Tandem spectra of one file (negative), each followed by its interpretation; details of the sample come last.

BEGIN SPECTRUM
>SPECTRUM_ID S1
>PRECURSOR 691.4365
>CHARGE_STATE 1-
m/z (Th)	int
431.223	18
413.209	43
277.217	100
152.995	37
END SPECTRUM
Main product ions: 413.209 C21H34O6P-, 277.217 C18H29O2-, 152.995 C3H6O5P-. Ion formula C39H64O8P-; adduct and structure open. Estimated probability 1.00. Eluted at 542 s. CE 30.

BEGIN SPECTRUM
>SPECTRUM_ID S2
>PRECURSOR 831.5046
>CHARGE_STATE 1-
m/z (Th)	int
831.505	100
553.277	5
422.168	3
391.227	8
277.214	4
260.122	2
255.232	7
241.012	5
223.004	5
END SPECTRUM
C43H76O13P-; most likely C43H77O13P as [M-H]-. No structure assigned. Estimated probability 0.95. Eluted at 459 s. CE 30.

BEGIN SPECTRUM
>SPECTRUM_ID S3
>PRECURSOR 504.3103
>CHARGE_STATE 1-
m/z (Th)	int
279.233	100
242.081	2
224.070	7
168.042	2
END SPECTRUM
C25H47NO7P-; most likely C25H48NO7P as [M-H]-. No structure assigned. Estimated probability 0.99. Eluted at 419 s. CE 30.
Candidates for C25H48NO7P [M-H]-, with the chance of each: CCCCCC=CCC=CCCCCCCCC(=O)OCC(O)COP(=O)(O)OCCN(C)C (in silico), p=0.13; CCCCCC=CCC=CCCCCCCCC(=O)OC(CO)COP(=O)(O)OCCN(C)C, p=0.13; not listed, p=0.74

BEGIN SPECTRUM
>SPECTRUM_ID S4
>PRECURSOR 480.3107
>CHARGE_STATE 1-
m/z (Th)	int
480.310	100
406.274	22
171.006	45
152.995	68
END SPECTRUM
Ion formula C23H47NO7P-; adduct and structure open. Estimated probability 0.99. Eluted at 471 s. CE 30.

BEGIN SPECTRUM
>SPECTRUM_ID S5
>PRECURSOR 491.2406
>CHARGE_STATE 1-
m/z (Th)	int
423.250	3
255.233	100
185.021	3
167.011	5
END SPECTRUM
Ion formula C21H41NaO9P-; adduct and structure open. This ion alone may not settle the call. Estimated probability 0.98. Eluted at 464 s. CE 30.

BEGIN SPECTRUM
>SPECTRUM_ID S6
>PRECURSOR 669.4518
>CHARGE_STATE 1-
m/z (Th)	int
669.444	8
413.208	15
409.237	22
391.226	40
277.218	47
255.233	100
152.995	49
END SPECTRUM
Lipid: PA 16:0_18:3 (C37H67O8P, [M-H]-). Eluted at 509 s. CE 30.

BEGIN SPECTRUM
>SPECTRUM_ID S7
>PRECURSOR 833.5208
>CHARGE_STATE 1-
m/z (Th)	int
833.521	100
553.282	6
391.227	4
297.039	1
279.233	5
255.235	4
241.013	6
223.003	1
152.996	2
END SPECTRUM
Fragments: 279.233 C18H31O2-, 152.996 C3H6O5P-. Lipid: PI 16:0_18:2 (C43H79O13P, [M-H]-). Eluted at 594 s. CE 30.

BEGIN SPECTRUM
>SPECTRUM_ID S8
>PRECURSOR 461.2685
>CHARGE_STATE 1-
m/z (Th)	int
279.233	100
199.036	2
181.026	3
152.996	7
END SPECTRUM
C23H42O7P-; most likely C23H43O7P as [M-H]-. No structure assigned. Estimated probability 0.99. Eluted at 454 s. CE 30.
Candidates for C23H43O7P [M-H]-, with the chance of each: CCCCCC=CCC=CCCCCCCCC(=O)OCC(O)COP(=O)(O)OCC, p=0.50; CCCCCC=CCC=CCCCCCCCC(=O)OC(CO)COP(=O)(O)OCC (in silico), p=0.04; not listed, p=0.46

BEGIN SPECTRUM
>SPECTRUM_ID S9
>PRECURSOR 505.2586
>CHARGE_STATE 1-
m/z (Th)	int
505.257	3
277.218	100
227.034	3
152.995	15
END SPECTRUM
Lipid: LPG 18:3 (C24H43O9P, [M-H]-). Double-bond position and branching are not determined. Eluted at 400 s. CE 30.

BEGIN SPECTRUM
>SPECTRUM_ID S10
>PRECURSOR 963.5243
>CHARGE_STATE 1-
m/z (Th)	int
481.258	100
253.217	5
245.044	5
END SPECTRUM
Ion formula C44H85O18P2-; adduct and structure open. This ion alone may not settle the call. Estimated probability 0.98. Eluted at 422 s. CE 30.

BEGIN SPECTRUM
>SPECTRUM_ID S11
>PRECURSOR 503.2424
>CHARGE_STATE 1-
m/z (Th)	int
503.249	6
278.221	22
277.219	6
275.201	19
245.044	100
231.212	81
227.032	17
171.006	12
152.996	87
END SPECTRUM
Fragment formulas: 275.201 C18H27O2-, 245.044 C6H14O8P-, 231.212 C17H27-, 227.032 C6H12O7P-, 171.006 C3H8O6P-, 152.996 C3H6O5P-. Lipid: LPG 18:4 (C24H41O9P, [M-H]-). Double-bond position and branching are not determined. Eluted at 388 s. CE 30.

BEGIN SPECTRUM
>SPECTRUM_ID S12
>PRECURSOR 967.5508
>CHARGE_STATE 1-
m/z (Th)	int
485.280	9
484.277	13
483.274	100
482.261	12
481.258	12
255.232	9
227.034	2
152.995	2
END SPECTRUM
Ion formula C44H89O18P2-; adduct and structure open. Estimated probability 0.93. Eluted at 428 s. CE 30.

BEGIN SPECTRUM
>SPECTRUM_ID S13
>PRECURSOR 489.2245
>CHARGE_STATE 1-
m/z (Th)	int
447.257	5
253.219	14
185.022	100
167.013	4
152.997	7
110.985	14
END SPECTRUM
C21H39NaO9P-; most likely C20H39O7P as [M-H+HCOONa]-. No structure assigned. This ion alone may not settle the call. Estimated probability 0.90. Eluted at 445 s. CE 30.

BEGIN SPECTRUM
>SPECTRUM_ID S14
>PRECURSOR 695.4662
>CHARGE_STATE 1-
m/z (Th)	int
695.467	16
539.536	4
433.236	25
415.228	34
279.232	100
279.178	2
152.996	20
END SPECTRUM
PA 18:2_18:2, C39H69O8P, [M-H]-; phosphatidic acid by its class-specific fragments. Double-bond positions are not determined. Eluted at 556 s. CE 30.

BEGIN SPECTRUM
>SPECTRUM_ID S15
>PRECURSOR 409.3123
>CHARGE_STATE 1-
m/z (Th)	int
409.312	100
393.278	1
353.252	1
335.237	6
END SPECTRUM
Ion formula C28H41O2-; adduct and structure open. Estimated probability 0.99. Eluted at 541 s. CE 30.

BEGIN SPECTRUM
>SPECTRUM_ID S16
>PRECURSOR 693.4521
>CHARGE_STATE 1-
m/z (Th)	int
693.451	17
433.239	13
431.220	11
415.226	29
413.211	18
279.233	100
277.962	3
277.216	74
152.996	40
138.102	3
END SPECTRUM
Assigned ions: 415.226 C21H36O6P-, 279.233 C18H31O2-, 277.216 C18H29O2-, 152.996 C3H6O5P-. PA 18:2_18:3, C39H67O8P, [M-H]-; phosphatidic acid by its class-specific fragments. Eluted at 644 s. CE 30.

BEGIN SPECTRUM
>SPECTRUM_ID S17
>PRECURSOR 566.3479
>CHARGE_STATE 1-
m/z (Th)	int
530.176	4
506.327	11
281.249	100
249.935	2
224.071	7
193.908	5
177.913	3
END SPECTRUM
Peaks explained: 506.327 C25H49NO7P-, 281.249 C18H33O2-, 224.071 C14H10NO2-. Lipid: LPC 18:1 (C26H52NO7P, [M+HCOO]-). Eluted at 447 s. CE 30.

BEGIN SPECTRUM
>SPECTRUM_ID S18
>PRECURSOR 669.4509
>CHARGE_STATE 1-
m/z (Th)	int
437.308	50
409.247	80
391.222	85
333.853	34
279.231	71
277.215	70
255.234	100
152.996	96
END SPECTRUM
Main product ions: 255.234 C16H31O2-, 152.996 C3H6O5P-. Fragments are those of a phosphatidic acid. Mass fits PA 16:0_18:3, C37H67O8P, as [M-H]-. Eluted at 643 s. CE 30.

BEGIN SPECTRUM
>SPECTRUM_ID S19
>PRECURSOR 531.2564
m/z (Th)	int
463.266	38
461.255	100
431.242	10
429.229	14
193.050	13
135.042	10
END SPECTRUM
No annotation. Eluted at 367 s. CE 30.

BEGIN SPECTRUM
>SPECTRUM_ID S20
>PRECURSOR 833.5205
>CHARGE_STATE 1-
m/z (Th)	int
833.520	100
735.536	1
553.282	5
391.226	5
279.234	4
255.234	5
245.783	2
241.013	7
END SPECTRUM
[M-H]- of PI 16:0_18:2, C43H79O13P (rule-based lipid annotation). Eluted at 646 s. CE 30.

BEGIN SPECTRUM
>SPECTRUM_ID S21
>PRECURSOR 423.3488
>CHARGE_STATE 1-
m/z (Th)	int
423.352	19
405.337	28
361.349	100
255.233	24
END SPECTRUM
Ion formula C26H47O4-; adduct and structure open. Estimated probability 0.98. Eluted at 519 s. CE 30.

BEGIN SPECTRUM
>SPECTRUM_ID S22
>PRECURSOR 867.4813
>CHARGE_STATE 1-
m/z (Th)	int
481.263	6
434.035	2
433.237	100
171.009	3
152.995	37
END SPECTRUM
Ion formula C42H77O14P2-; adduct and structure open. Likely class: Glycerophospholipids. This ion alone may not settle the call. Estimated probability 0.96. Eluted at 419 s. CE 30.

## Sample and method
Sample origin: Ipomoea batatas
Mass spectrometer: Shimadzu LCMS-9030
Study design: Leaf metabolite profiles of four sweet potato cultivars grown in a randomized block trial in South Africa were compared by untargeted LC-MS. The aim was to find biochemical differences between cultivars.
Material: leaves
Method: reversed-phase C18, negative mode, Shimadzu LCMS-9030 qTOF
Strain: Atacama
Extract: 80% methanol
Study: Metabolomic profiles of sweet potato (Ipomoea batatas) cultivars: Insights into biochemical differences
